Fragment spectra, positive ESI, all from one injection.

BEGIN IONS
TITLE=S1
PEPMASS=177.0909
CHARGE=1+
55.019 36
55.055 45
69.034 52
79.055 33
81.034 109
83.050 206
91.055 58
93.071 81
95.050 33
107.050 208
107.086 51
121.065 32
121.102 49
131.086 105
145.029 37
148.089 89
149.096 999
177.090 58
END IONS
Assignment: Peaks explained: 149.096 C10H13O+, 107.050 C7H7O+, 83.050 C5H7O+. The ion is C11H13O2+. RT = 13.1 min

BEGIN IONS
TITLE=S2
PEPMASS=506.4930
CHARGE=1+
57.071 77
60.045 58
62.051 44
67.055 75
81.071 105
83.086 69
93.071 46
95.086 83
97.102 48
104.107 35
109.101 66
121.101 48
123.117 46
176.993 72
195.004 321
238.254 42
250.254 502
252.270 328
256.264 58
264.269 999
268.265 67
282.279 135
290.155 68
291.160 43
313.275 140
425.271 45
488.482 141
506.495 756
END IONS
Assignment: Main product ions: 264.269 C18H34N+, 252.270 C17H34N+, 250.254 C17H32N+. The ion is C33H64NO2+. Class: Sphingolipids. RT = 13.1 min

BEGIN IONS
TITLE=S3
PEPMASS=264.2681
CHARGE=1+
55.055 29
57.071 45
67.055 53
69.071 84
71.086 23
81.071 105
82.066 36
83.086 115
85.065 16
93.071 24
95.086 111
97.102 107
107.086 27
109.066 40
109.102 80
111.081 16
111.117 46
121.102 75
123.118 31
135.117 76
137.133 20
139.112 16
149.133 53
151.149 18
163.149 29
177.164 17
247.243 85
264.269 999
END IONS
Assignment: Peaks explained: 95.086 C7H11+, 83.086 C6H11+. The ion is C18H34N+. Possibly an in-source product of S2. RT = 13.1 min

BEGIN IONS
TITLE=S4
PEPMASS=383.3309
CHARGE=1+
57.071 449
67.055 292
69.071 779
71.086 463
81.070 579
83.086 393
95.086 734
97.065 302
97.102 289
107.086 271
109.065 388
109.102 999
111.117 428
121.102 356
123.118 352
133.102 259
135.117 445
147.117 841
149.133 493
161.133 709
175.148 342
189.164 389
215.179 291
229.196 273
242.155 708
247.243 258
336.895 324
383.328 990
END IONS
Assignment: Peaks explained: 147.117 C11H15+, 109.102 C8H13+, 69.071 C5H9+. The ion is C27H43O+. Class: Steroids and steroid derivatives. RT = 13.1 min.
Structure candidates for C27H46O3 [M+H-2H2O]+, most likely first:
  Dihydroxycholesterol, CC(CCCC(C)C1CCC2C3CC=C4CC(O)CCC4(C)C3CCC12C)C(O)O 6%
  CC(CCCC(C)C1CCC2C3CC=C4CC(O)CCC4(C)C3CCC12C)COO 4%
  other 90%

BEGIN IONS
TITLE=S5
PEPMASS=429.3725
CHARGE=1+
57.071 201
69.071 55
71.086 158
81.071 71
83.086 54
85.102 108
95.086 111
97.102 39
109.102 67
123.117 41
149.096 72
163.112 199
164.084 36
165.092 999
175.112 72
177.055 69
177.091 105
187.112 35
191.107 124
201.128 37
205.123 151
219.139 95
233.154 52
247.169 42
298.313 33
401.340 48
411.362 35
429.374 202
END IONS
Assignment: Main product ions: 205.123 C13H17O2+, 191.107 C12H15O2+, 165.092 C10H13O2+, 163.112 C11H15O+, 71.086 C5H11+, 57.071 C4H9+. The ion is C29H49O2+. Class: Prenol lipids. RT = 13.1 min.
Structure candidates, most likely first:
  Cc1c(C)c2c(c(C)c1O)C=CC(C)(CCCC(C)CCCC(C)CCCC(C)C)O2 as [M+H]+ 12%
  Tocopherylquinone, CC1=C(C)C(=O)C(CCC(C)(O)CCCC(C)CCCC(C)CCCC(C)C)=C(C)C1=O as [M+H-H2O]+ 9%
  Cc1c(C)c2c(c(C)c1O)CCC(C)(CCCC(C)CCCC(C)CCCC(C)(C)O)O2 as [M+H-H2O]+ 4%
  13-hydroxy-alpha-tocopherol, Cc1c(C)c2c(c(C)c1O)CCC(C)(CCCC(C)CCCC(C)CCCC(C)CO)O2 as [M+H-H2O]+ 3%
  other 72%

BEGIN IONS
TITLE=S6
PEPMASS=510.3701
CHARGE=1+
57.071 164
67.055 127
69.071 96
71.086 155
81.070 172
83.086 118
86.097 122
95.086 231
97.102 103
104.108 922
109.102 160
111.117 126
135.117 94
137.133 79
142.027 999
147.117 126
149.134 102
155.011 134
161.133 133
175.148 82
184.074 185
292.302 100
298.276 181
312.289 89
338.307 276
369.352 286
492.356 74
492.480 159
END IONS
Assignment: The ion is C29H53NO4P+. Class: Steroids and steroid derivatives. RT = 13.2 min

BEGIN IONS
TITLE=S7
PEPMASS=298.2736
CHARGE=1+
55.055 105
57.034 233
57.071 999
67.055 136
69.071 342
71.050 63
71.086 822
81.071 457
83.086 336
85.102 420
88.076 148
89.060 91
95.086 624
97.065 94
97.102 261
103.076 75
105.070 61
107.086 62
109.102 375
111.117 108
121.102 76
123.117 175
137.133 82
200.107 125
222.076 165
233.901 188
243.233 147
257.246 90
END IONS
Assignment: Fragments: 95.086 C7H11+, 71.086 C5H11+, 57.071 C4H9+. The ion is C18H36NO2+. Possibly an in-source product of S6. RT = 13.2 min

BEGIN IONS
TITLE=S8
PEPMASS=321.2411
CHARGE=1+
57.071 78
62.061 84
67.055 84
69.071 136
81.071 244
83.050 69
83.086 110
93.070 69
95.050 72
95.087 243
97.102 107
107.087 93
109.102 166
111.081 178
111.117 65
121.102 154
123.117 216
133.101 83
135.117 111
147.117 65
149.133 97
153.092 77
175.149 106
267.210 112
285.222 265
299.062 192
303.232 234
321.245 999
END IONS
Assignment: Assigned ions: 303.232 C20H31O2+, 285.222 C20H29O+, 95.087 C7H11+, 81.071 C6H9+. The ion is C20H33O3+. RT = 13.2 min

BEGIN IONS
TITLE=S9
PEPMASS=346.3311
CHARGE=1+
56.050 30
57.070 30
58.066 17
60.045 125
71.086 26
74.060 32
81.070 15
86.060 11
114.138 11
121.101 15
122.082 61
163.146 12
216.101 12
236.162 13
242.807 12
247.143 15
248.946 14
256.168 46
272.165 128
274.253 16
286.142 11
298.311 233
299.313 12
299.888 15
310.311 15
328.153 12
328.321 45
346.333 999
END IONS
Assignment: Fragments: 298.311 C19H40NO+, 122.082 C4H12NO3+, 74.060 C3H8NO+, 60.045 C2H6NO+. The ion is C20H44NO3+. RT = 13.2 min

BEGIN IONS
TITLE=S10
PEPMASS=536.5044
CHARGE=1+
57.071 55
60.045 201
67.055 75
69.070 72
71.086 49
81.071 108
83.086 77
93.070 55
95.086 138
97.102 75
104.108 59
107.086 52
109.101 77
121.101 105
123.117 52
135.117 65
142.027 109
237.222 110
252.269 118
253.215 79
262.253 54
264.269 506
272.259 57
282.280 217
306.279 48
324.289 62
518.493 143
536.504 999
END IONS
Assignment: Main product ions: 282.280 C18H36NO+, 264.269 C18H34N+, 60.045 C2H6NO+. Cer 18:1;O2/16:1, C34H65NO3, [M+H]+; ceramide by its class-specific fragments. Double-bond positions are not determined. RT = 13.2 min

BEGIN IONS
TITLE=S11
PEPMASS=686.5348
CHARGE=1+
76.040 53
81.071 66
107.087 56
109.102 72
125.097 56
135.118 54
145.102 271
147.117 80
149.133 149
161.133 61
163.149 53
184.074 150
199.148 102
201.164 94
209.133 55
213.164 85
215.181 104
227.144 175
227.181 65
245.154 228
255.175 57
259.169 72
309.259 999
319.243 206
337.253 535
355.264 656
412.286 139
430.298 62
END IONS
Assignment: Main product ions: 355.264 C24H35O2+, 337.253 C24H33O+, 319.243 C24H31+, 309.259 C23H33+, 245.154 C16H21O2+, 145.102 C11H13+. Ion C42H72NO6+, likely [M+H]+ of C42H71NO6; structure open. Class: Steroids and steroid derivatives. RT = 13.2 min.
Structure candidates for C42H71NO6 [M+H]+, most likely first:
  CCCCCCCCCCCCCCCC(=O)OC1CCC2(C)C(CCC3C2CC(=O)C2(C)C(C(C)CCC(=O)NCC(=O)O)CCC32)C1 (in silico) 18%
  other 82%

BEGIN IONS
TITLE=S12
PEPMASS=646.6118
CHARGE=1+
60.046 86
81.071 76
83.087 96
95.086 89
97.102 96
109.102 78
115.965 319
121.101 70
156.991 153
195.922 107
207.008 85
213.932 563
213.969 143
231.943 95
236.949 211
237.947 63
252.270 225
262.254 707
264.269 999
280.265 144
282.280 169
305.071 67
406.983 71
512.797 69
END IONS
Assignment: Main product ions: 264.269 C18H34N+, 262.254 C18H32N+, 252.270 C17H34N+. Cer 42:3;O2, C42H79NO3, [M+H]+; ceramide by its class-specific fragments. Only the total of carbons and double bonds is known. RT = 13.2 min

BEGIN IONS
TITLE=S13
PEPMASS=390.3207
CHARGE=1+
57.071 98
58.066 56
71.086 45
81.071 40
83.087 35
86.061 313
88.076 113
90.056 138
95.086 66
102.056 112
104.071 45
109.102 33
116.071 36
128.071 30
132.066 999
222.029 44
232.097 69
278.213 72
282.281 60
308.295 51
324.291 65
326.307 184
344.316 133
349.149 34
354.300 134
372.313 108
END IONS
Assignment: Main product ions: 326.307 C20H40NO2+, 132.066 C5H10NO3+, 90.056 C3H8NO2+, 86.061 C4H8NO+. Ion C21H44NO5+, likely [M+H]+ of C21H43NO5; structure open. RT = 13.2 min.
Structure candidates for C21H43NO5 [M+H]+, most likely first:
  CCCCCCCCCCCCCCC(O)C(O)C(CO)NC(C)C(=O)O (in silico) 18%
  other 82%

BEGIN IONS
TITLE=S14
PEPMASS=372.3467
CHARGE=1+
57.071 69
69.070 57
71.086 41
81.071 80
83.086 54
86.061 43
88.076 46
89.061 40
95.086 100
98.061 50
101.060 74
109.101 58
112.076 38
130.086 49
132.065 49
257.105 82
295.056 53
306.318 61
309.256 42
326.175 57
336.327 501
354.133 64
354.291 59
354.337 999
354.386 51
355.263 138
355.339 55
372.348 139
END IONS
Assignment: Peaks explained: 354.337 C22H44NO2+, 336.327 C22H42NO+, 95.086 C7H11+. Ion C22H46NO3+, likely [M+H]+ of C22H45NO3; structure open. RT = 13.2 min

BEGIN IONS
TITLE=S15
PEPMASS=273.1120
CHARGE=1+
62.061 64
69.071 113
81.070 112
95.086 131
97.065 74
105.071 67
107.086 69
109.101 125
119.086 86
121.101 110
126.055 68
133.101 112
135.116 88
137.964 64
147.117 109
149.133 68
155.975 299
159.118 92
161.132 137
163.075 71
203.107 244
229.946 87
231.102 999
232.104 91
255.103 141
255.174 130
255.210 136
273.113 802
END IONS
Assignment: Assigned ions: 255.103 C16H15O3+, 231.102 C14H15O3+, 203.107 C13H15O2+. The ion is C16H17O4+. RT = 13.2 min

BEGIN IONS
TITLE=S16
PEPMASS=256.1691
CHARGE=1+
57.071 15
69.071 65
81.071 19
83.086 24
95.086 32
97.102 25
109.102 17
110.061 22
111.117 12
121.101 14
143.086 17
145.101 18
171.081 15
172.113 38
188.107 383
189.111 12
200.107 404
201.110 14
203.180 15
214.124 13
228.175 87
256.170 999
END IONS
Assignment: Fragments: 200.107 C13H14NO+, 188.107 C12H14NO+. The ion is C17H22NO+. RT = 13.2 min

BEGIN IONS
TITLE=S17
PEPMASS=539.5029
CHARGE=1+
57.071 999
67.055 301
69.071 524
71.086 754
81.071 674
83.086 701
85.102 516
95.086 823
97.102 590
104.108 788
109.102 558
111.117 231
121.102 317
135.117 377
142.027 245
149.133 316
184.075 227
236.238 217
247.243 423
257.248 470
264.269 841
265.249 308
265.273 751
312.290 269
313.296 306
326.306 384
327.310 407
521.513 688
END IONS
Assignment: Peaks explained: 97.102 C7H13+, 95.086 C7H11+, 83.086 C6H11+, 81.071 C6H9+, 71.086 C5H11+, 57.071 C4H9+. The ion is C34H67O4+. RT = 13.3 min

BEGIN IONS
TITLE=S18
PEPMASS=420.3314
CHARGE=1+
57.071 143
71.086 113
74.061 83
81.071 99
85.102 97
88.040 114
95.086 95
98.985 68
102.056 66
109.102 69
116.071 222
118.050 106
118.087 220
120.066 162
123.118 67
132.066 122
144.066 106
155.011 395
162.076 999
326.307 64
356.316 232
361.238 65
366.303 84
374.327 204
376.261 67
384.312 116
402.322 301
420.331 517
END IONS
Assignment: Peaks explained: 402.322 C22H44NO5+, 374.327 C21H44NO4+, 162.076 C6H12NO4+, 120.066 C4H10NO3+, 118.087 C5H12NO2+, 116.071 C5H10NO2+. Ion C22H46NO6+, likely [M+H]+ of C22H45NO6; structure open. RT = 13.3 min.
Structure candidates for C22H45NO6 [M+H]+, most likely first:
  CCCCCCCCCCCCCCC(O)C(O)C(CO)NC(C(=O)O)C(C)O (in silico) 18%
  other 82%

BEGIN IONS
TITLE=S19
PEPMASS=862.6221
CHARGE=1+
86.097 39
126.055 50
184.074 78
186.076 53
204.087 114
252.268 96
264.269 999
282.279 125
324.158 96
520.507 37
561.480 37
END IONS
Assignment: Ion C46H88NO13+, likely [M+H]+ of C46H87NO13; structure open. Class: Sphingolipids. RT = 13.3 min

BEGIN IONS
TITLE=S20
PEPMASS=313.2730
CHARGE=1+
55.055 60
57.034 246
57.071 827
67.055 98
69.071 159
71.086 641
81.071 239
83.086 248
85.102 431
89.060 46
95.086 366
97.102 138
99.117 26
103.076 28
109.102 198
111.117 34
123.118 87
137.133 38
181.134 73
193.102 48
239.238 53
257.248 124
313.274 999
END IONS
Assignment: Assigned ions: 95.086 C7H11+, 85.102 C6H13+, 83.086 C6H11+, 71.086 C5H11+, 57.071 C4H9+, 57.034 C3H5O+. The ion is C19H37O3+. Class: Glycerolipids. RT = 13.3 min

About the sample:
Source given for the study: cereal vinegar sediment (food)
Instrument: Q Exactive HF-X
Extract: 80% methanol
Material: cereal vinegar sediment
Method: positive mode, HSS T3, Q Exactive HF-X
Title: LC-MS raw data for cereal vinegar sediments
